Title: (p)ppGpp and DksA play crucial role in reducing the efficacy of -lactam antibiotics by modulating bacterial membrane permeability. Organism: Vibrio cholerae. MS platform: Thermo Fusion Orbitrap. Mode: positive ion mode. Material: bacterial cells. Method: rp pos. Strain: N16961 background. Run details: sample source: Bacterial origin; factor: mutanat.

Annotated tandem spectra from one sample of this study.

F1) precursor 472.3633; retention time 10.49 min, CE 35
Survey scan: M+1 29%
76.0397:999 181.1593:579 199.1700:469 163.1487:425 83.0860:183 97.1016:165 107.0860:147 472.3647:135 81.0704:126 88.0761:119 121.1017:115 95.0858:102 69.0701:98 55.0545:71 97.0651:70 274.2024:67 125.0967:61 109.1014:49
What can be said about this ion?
Tentative composition C26H50NO6+.
Peaks:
  55.0545 C4H7+
  69.0701 C5H9+
  76.0397 C2H6NO2+
  81.0704 C6H9+
  83.0860 C6H11+
  88.0761 C4H10NO+
  95.0858 C7H11+
  97.0651 C6H9O+
  97.1016 C7H13+
  107.0860 C8H11+
  109.1014 C8H13+
  121.1017 C9H13+
  125.0967 C8H13O+
  163.1487 C12H19+
  181.1593 C12H21O+
  199.1700 C12H23O2+
  274.2024 C14H28NO4+
  472.3647 C26H50NO6+ (precursor)

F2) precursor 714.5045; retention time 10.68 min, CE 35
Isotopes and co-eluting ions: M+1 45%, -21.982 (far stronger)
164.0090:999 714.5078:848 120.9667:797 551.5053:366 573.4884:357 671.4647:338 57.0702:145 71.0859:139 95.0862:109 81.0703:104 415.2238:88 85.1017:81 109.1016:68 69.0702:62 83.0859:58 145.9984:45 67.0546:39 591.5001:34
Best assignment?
Likely formula C37H74NO8P ([M+Na]+, ion C37H74NNaO8P+). Class: Glycerophospholipids.
Peaks:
  57.0702 C4H9+
  69.0702 C5H9+
  71.0859 C5H11+
  81.0703 C6H9+
  83.0859 C6H11+
  85.1017 C6H13+
  95.0862 C7H11+
  109.1016 C8H13+
  145.9984 C2H6NNaO3P+
  164.0090 C2H8NNaO4P+
  415.2238 C19H37NaO6P+
  573.4884 C35H66NaO4+
  671.4647 C35H69NaO8P+
  714.5078 C37H74NNaO8P+ (precursor)

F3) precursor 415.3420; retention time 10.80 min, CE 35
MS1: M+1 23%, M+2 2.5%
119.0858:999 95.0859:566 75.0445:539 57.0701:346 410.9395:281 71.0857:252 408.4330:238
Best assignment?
Tentative composition C24H47O5+.
Peaks:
  57.0701 C4H9+
  71.0857 C5H11+
  75.0445 C3H7O2+
  95.0859 C7H11+
  119.0858 C9H11+

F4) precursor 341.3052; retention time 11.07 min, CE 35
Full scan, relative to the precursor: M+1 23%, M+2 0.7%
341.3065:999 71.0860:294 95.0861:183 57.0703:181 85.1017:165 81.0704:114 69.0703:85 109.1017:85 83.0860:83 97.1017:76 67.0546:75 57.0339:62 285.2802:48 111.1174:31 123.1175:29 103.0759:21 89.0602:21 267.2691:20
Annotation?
Composition C21H41O3+; not identified further. Class: Glycerolipids.
Peaks:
  57.0339 C3H5O+
  57.0703 C4H9+
  67.0546 C5H7+
  69.0703 C5H9+
  71.0860 C5H11+
  81.0704 C6H9+
  83.0860 C6H11+
  85.1017 C6H13+
  95.0861 C7H11+
  97.1017 C7H13+
  103.0759 C5H11O2+
  109.1017 C8H13+
  111.1174 C8H15+
  123.1175 C9H15+
  267.2691 C18H35O+
  285.2802 C18H37O2+
  341.3065 C21H41O3+ (precursor)

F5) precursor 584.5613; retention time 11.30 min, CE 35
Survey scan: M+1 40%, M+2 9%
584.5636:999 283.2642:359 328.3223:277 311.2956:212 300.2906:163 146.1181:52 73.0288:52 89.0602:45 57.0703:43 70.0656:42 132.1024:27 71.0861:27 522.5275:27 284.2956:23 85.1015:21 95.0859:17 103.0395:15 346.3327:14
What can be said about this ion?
Tentative composition C36H74NO4+.
Peaks:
  57.0703 C4H9+
  70.0656 C4H8N+
  71.0861 C5H11+
  73.0288 C3H5O2+
  85.1015 C6H13+
  95.0859 C7H11+
  103.0395 C4H7O3+
  132.1024 C6H14NO2+
  146.1181 C7H16NO2+
  283.2642 C18H35O2+
  284.2956 C18H38NO+
  300.2906 C18H38NO2+
  311.2956 C20H39O2+
  328.3223 C20H42NO2+
  522.5275 C34H68NO2+
  584.5636 C36H74NO4+ (precursor)

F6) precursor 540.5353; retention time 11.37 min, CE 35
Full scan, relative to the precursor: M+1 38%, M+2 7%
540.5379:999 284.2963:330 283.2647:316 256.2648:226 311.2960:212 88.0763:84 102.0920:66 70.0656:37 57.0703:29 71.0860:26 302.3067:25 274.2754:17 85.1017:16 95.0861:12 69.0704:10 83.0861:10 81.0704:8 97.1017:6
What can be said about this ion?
Composition C34H70NO3+; not identified further.
Peaks:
  57.0703 C4H9+
  70.0656 C4H8N+
  71.0860 C5H11+
  85.1017 C6H13+
  88.0763 C4H10NO+
  102.0920 C5H12NO+
  256.2648 C16H34NO+
  274.2754 C16H36NO2+
  283.2647 C18H35O2+
  284.2963 C18H38NO+
  302.3067 C18H40NO2+
  311.2960 C20H39O2+
  540.5379 C34H70NO3+ (precursor)

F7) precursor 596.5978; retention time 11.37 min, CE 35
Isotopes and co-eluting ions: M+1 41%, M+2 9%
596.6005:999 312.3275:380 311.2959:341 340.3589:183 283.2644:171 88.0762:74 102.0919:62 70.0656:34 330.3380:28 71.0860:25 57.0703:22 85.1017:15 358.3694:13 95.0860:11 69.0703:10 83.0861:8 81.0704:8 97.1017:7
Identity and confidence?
Composition C38H78NO3+; not identified further. Class: Fatty Acyls.
Peaks:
  57.0703 C4H9+
  71.0860 C5H11+
  283.2644 C18H35O2+
  311.2959 C20H39O2+
  312.3275 C20H42NO+
  330.3380 C20H44NO2+
  340.3589 C22H46NO+
  596.6005 C38H78NO3+ (precursor)

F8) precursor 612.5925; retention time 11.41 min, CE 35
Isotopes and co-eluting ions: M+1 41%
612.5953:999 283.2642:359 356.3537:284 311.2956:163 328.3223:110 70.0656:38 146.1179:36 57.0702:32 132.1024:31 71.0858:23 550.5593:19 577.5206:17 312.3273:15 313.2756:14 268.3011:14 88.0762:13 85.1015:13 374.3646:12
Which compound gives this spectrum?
Tentative composition C38H78NO4+.
Peaks:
  57.0702 C4H9+
  70.0656 C4H8N+
  71.0858 C5H11+
  132.1024 C6H14NO2+
  146.1179 C7H16NO2+
  283.2642 C18H35O2+
  311.2956 C20H39O2+
  312.3273 C20H42NO+
  328.3223 C20H42NO2+
  356.3537 C22H46NO2+
  550.5593 C36H72NO2+
  612.5953 C38H78NO4+ (precursor)

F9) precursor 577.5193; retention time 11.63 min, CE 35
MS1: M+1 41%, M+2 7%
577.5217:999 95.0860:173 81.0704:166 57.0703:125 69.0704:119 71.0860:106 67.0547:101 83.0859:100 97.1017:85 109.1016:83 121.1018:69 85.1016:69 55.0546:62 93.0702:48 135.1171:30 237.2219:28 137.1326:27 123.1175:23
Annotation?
Composition C37H69O4+; not identified further. Class: Glycerolipids.
Peaks:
  55.0546 C4H7+
  57.0703 C4H9+
  67.0547 C5H7+
  69.0704 C5H9+
  71.0860 C5H11+
  81.0704 C6H9+
  83.0859 C6H11+
  85.1016 C6H13+
  93.0702 C7H9+
  95.0860 C7H11+
  97.1017 C7H13+
  109.1016 C8H13+
  121.1018 C9H13+
  123.1175 C9H15+
  135.1171 C10H15+
  137.1326 C10H17+
  237.2219 C16H29O+
  577.5217 C37H69O4+ (precursor)
